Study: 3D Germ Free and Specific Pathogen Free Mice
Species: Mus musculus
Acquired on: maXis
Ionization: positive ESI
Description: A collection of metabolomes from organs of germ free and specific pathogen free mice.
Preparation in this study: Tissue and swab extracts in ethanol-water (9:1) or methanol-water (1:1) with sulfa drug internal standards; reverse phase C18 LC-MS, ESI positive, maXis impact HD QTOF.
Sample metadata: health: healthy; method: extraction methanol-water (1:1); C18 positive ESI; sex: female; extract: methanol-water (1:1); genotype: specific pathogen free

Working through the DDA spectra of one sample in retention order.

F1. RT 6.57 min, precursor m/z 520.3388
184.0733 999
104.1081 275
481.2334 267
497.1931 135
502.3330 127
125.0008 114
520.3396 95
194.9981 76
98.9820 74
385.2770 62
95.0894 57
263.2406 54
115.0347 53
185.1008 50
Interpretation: LPC 18:2, C26H50NO7P, [M+H]+; lysophosphatidylcholine by its class-specific fragments. The chain is known only by its carbons and double bonds.

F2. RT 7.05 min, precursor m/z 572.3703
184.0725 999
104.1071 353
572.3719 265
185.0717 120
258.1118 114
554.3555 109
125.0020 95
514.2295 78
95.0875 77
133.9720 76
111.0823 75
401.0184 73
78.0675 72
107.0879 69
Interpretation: LPC 22:4, C30H54NO7P, [M+H]+; lysophosphatidylcholine by its class-specific fragments.

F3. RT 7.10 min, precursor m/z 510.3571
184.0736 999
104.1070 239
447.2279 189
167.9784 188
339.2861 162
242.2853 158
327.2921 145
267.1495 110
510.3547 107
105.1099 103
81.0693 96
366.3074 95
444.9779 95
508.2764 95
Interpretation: lysophosphatidylcholine; LPC 17:0; C25H52NO7P; [M+H]+. Branching and the place of the chain on the backbone are not determined.

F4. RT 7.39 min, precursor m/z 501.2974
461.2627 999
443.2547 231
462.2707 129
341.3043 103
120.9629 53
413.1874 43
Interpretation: Unassigned.

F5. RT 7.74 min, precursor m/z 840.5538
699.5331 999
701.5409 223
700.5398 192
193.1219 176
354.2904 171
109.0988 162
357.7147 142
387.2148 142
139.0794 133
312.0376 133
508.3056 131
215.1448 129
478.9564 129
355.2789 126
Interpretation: Level 3: PE 44:10 | C49H78NO8P | [M+H]+.

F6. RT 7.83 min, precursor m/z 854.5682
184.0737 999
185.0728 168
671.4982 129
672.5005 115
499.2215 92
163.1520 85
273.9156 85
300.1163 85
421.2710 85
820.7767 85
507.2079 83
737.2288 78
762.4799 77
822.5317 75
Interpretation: Lipid: PC 42:10 (C50H80NO8P, [M+H]+).

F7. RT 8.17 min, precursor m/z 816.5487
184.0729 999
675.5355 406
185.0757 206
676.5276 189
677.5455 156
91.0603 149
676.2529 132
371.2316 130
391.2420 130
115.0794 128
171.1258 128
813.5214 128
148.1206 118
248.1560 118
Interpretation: Formula only (level 4): ion C47H79NO8P+; adduct uncertain.

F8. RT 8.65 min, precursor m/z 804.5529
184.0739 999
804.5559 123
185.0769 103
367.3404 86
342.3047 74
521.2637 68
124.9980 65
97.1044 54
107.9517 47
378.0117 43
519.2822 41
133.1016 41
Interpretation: phosphatidylcholine; PC 38:7; C46H78NO8P; [M+H]+. Only the total of carbons and double bonds is known.
